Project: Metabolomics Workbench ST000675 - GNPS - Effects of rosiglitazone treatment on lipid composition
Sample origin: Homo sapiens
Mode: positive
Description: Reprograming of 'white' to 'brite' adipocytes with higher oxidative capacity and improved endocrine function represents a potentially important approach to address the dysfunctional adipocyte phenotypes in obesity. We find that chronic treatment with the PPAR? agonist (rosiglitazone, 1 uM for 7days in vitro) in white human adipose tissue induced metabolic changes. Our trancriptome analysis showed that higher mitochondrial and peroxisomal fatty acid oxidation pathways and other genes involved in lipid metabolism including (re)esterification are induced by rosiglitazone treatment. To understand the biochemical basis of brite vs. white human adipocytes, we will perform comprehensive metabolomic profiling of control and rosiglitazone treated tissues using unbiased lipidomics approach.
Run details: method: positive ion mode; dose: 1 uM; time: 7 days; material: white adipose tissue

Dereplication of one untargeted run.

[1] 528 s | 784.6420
m_z 784.643, rel 100, assignment C49H86NO6+ (precursor) / m_z 767.617, rel 16, assignment C49H83O6+ (loss of NH3) / m_z 749.604, rel 2, assignment C49H81O5+ (loss of H2O + NH3) / m_z 599.501, rel 3, assignment C39H67O4+ / m_z 597.488, rel 22, assignment C39H65O4+ / m_z 595.472, rel 5, assignment C39H63O4+ / m_z 523.471, rel 5, assignment C33H63O4+ / m_z 491.409, rel 4, assignment C31H55O4+ / m_z 489.393, rel 21, assignment C31H53O4+ / m_z 487.378, rel 15, assignment C31H51O4+
ID: [M+NH4]+ of TG 46:6, C49H82O6 (rule-based lipid annotation). Only the total of carbons and double bonds is known.

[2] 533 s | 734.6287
m_z 734.627, rel 74, assignment C45H84NO6+ (precursor) / m_z 717.603, rel 21, assignment C45H81O6+ (loss of NH3) / m_z 601.518, rel 89, assignment C39H69O4+ / m_z 547.472, rel 45, assignment C35H63O4+ / m_z 519.441, rel 31, assignment C33H59O4+ / m_z 517.426, rel 39, assignment C33H57O4+ / m_z 489.394, rel 41, assignment C31H53O4+ / m_z 463.379, rel 20, assignment C29H51O4+ / m_z 437.362, rel 100, assignment C27H49O4+ / m_z 435.347, rel 74, assignment C27H47O4+
ID: Lipid: TG 42:3 (C45H80O6, [M+NH4]+).

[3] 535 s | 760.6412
m_z 760.641, rel 100, assignment C47H86NO6+ (precursor) / m_z 743.616, rel 24, assignment C47H83O6+ (loss of NH3) / m_z 599.502, rel 33, assignment C39H67O4+ / m_z 573.487, rel 41, assignment C37H65O4+ / m_z 545.456, rel 20, assignment C35H61O4+ / m_z 543.439, rel 8, assignment C35H59O4+ / m_z 517.425, rel 20, assignment C33H57O4+ / m_z 489.394, rel 40, assignment C31H53O4+ / m_z 465.394, rel 14, assignment C29H53O4+ / m_z 463.378, rel 83, assignment C29H51O4+
ID: triacylglycerol; TG 44:4; C47H82O6; [M+NH4]+.

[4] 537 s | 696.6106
m_z 696.611, rel 100, assignment C42H82NO6+ (precursor) / m_z 591.532, rel 28, assignment C38H71O4+ / m_z 577.515, rel 22 / m_z 563.500, rel 19 / m_z 549.487, rel 7, assignment C35H65O4+ / m_z 437.360, rel 13, assignment C27H49O4+ / m_z 423.347, rel 45, assignment C26H47O4+ / m_z 411.347, rel 7, assignment C25H47O4+ / m_z 409.332, rel 24, assignment C25H45O4+ / m_z 397.332, rel 32, assignment C24H45O4+
ID: [M+NH4]+ of TG 39:1, C42H78O6 (rule-based lipid annotation).

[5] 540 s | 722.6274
m_z 722.626, rel 100, assignment C44H84NO6+ (precursor) / m_z 589.518, rel 13, assignment C38H69O4+ / m_z 575.503, rel 35, assignment C37H67O4+ / m_z 547.471, rel 13, assignment C35H63O4+ / m_z 477.394, rel 13, assignment C30H53O4+ / m_z 463.379, rel 13, assignment C29H51O4+ / m_z 451.378, rel 11, assignment C28H51O4+ / m_z 449.363, rel 38, assignment C28H49O4+ / m_z 425.363, rel 42, assignment C26H49O4+ / m_z 423.347, rel 19, assignment C26H47O4+
ID: [M+NH4]+ of TG 41:2, C44H80O6 (rule-based lipid annotation).

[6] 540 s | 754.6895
m_z 754.684, rel 100 / m_z 737.630, rel 3 / m_z 577.522, rel 1 / m_z 551.501, rel 2 / m_z 523.472, rel 62, assignment C33H63O4+ / m_z 509.420, rel 2 / m_z 495.441, rel 45, assignment C31H59O4+ / m_z 481.390, rel 3 / m_z 467.409, rel 2 / m_z 88.115, rel 42
ID: Level 3: TG 43:0 | C46H88O6 | [M+NH4]+.

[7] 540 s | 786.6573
m_z 786.655, rel 100, assignment C49H88NO6+ (precursor) / m_z 769.631, rel 40, assignment C49H85O6+ (loss of NH3) / m_z 751.620, rel 5, assignment C49H83O5+ (loss of H2O + NH3) / m_z 599.501, rel 61, assignment C39H67O4+ / m_z 597.486, rel 27, assignment C39H65O4+ / m_z 571.472, rel 7, assignment C37H63O4+ / m_z 543.440, rel 10, assignment C35H59O4+ / m_z 515.409, rel 7, assignment C33H55O4+ / m_z 491.409, rel 35, assignment C31H55O4+ / m_z 489.393, rel 95, assignment C31H53O4+
ID: [M+NH4]+ of TG 46:5, C49H84O6 (rule-based lipid annotation).

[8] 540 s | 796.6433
m_z 796.644, rel 100, assignment C50H86NO6+ (precursor) / m_z 779.620, rel 4, assignment C50H83O6+ (loss of NH3) / m_z 605.545, rel 3 / m_z 573.487, rel 63, assignment C37H65O4+ / m_z 525.392, rel 7, assignment C34H53O4+ / m_z 523.470, rel 4, assignment C33H63O4+ / m_z 523.378, rel 16, assignment C34H51O4+ / m_z 501.394, rel 11, assignment C32H53O4+ / m_z 499.377, rel 6, assignment C32H51O4+ / m_z 161.133, rel 6, assignment C12H17+
ID: Tentative composition C50H86NO6+.

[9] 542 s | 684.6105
m_z 684.610, rel 55, assignment C41H82NO6+ (precursor) / m_z 551.503, rel 30, assignment C35H67O4+ / m_z 523.471, rel 56, assignment C33H63O4+ / m_z 495.441, rel 37, assignment C31H59O4+ / m_z 467.409, rel 49, assignment C29H55O4+ / m_z 439.378, rel 66, assignment C27H51O4+ / m_z 411.346, rel 100, assignment C25H47O4+ / m_z 383.317, rel 3 / m_z 239.237, rel 3 / m_z 211.206, rel 3
ID: Level 3: TG 38:0 | C41H78O6 | [M+NH4]+.

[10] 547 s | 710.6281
m_z 710.626, rel 37, assignment C43H84NO6+ (precursor) / m_z 577.516, rel 100, assignment C37H69O4+ / m_z 549.487, rel 18, assignment C35H65O4+ / m_z 523.472, rel 29, assignment C33H63O4+ / m_z 521.457, rel 14, assignment C33H61O4+ / m_z 493.425, rel 15, assignment C31H57O4+ / m_z 465.394, rel 33, assignment C29H53O4+ / m_z 439.378, rel 11, assignment C27H51O4+ / m_z 437.361, rel 100, assignment C27H49O4+ / m_z 411.346, rel 72, assignment C25H47O4+
ID: triacylglycerol; TG 40:1; C43H80O6; [M+NH4]+.

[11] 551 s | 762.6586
m_z 762.654, rel 74, assignment C47H88NO6+ (precursor) / m_z 601.516, rel 23, assignment C39H69O4+ / m_z 575.500, rel 21, assignment C37H67O4+ / m_z 573.485, rel 58, assignment C37H65O4+ / m_z 547.470, rel 44, assignment C35H63O4+ / m_z 545.454, rel 66, assignment C35H61O4+ / m_z 519.438, rel 78, assignment C33H59O4+ / m_z 491.407, rel 84, assignment C31H55O4+ / m_z 465.391, rel 100, assignment C29H53O4+ / m_z 463.377, rel 41, assignment C29H51O4+
ID: triacylglycerol; TG 44:3; C47H84O6; [M+NH4]+.

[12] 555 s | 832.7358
m_z 815.670, rel 10 / m_z 603.533, rel 10, assignment C39H71O4+ / m_z 601.516, rel 47, assignment C39H69O4+ / m_z 575.502, rel 100, assignment C37H67O4+ / m_z 573.486, rel 34, assignment C37H65O4+ / m_z 559.433, rel 4 / m_z 559.330, rel 5 / m_z 547.472, rel 8, assignment C35H63O4+ / m_z 521.454, rel 30, assignment C33H61O4+ / m_z 88.115, rel 27
ID: triacylglycerol; TG 49:3; C52H94O6; [M+NH4]+.

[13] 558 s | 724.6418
m_z 724.641, rel 100, assignment C44H86NO6+ (precursor) / m_z 591.534, rel 12, assignment C38H71O4+ / m_z 577.519, rel 33, assignment C37H69O4+ / m_z 549.486, rel 16, assignment C35H65O4+ / m_z 537.487, rel 16, assignment C34H65O4+ / m_z 479.409, rel 19, assignment C30H55O4+ / m_z 465.393, rel 19, assignment C29H53O4+ / m_z 451.378, rel 63, assignment C28H51O4+ / m_z 437.362, rel 13, assignment C27H49O4+ / m_z 425.362, rel 34, assignment C26H49O4+
ID: Lipid: TG 41:1 (C44H82O6, [M+NH4]+).

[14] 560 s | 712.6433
m_z 712.640, rel 40, assignment C43H86NO6+ (precursor) / m_z 551.501, rel 3 / m_z 523.470, rel 71, assignment C33H63O4+ / m_z 495.438, rel 98, assignment C31H59O4+ / m_z 467.407, rel 100, assignment C29H55O4+ / m_z 439.376, rel 82, assignment C27H51O4+ / m_z 239.237, rel 2 / m_z 211.206, rel 5, assignment C14H27O+ / m_z 183.175, rel 3 / m_z 155.143, rel 2
ID: Lipid: TG 40:0 (C43H82O6, [M+NH4]+).

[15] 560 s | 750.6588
m_z 750.656, rel 100, assignment C46H88NO6+ (precursor) / m_z 575.501, rel 52, assignment C37H67O4+ / m_z 563.500, rel 17 / m_z 561.486, rel 17, assignment C36H65O4+ / m_z 505.424, rel 12, assignment C32H57O4+ / m_z 491.408, rel 26, assignment C31H55O4+ / m_z 479.408, rel 13, assignment C30H55O4+ / m_z 477.392, rel 58, assignment C30H53O4+ / m_z 453.393, rel 54, assignment C28H53O4+ / m_z 451.377, rel 21, assignment C28H51O4+
ID: Lipid: TG 43:2 (C46H84O6, [M+NH4]+). Sum composition; the individual chains are not resolved.

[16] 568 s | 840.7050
m_z 840.704, rel 100, assignment C53H94NO6+ (precursor) / m_z 823.680, rel 37, assignment C53H91O6+ (loss of NH3) / m_z 599.503, rel 18, assignment C39H67O4+ / m_z 597.488, rel 23, assignment C39H65O4+ / m_z 595.471, rel 17, assignment C39H63O4+ / m_z 569.455, rel 16, assignment C37H61O4+ / m_z 547.472, rel 24, assignment C35H63O4+ / m_z 545.456, rel 48, assignment C35H61O4+ / m_z 543.441, rel 34, assignment C35H59O4+ / m_z 519.442, rel 13, assignment C33H59O4+
ID: [M+NH4]+ of TG 50:6, C53H90O6 (rule-based lipid annotation).

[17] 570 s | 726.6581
m_z 726.657, rel 100, assignment C44H88NO6+ (precursor) / m_z 551.500, rel 6 / m_z 537.487, rel 29, assignment C34H65O4+ / m_z 523.471, rel 13, assignment C33H63O4+ / m_z 509.456, rel 39, assignment C32H61O4+ / m_z 495.440, rel 10, assignment C31H59O4+ / m_z 481.424, rel 41, assignment C30H57O4+ / m_z 467.410, rel 40, assignment C29H55O4+ / m_z 453.394, rel 54, assignment C28H53O4+ / m_z 439.378, rel 9, assignment C27H51O4+
ID: Level 3: TG 41:0 | C44H84O6 | [M+NH4]+.

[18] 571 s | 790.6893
m_z 790.686, rel 57, assignment C49H92NO6+ (precursor) / m_z 601.515, rel 76 / m_z 575.500, rel 58, assignment C37H67O4+ / m_z 573.484, rel 78, assignment C37H65O4+ / m_z 547.470, rel 64, assignment C35H63O4+ / m_z 545.454, rel 57, assignment C35H61O4+ / m_z 519.438, rel 87 / m_z 517.423, rel 43, assignment C33H57O4+ / m_z 493.422, rel 100, assignment C31H57O4+ / m_z 491.407, rel 79, assignment C31H55O4+
ID: triacylglycerol; TG 46:3; C49H88O6; [M+NH4]+.

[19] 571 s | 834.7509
m_z 817.689, rel 15 / m_z 605.550, rel 3 / m_z 603.533, rel 31, assignment C39H71O4+ / m_z 577.519, rel 100, assignment C37H69O4+ / m_z 575.503, rel 98, assignment C37H67O4+ / m_z 561.449, rel 8 / m_z 551.503, rel 3 / m_z 549.486, rel 12, assignment C35H65O4+ / m_z 523.472, rel 52, assignment C33H63O4+ / m_z 88.115, rel 35
ID: [M+NH4]+ of TG 49:2, C52H96O6 (rule-based lipid annotation).

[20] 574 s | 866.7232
m_z 866.721, rel 100, assignment C55H96NO6+ (precursor) / m_z 849.695, rel 25, assignment C55H93O6+ (loss of NH3) / m_z 595.470, rel 15, assignment C39H63O4+ / m_z 593.512, rel 23, assignment C37H69O5+ / m_z 573.486, rel 16, assignment C37H65O4+ / m_z 571.470, rel 21, assignment C37H63O4+ / m_z 569.455, rel 17, assignment C37H61O4+ / m_z 551.501, rel 10, assignment C35H67O4+ / m_z 547.469, rel 8, assignment C35H63O4+ / m_z 545.455, rel 13, assignment C35H61O4+
ID: Level 3: TG 52:7 | C55H92O6 | [M+NH4]+. Only the total of carbons and double bonds is known.
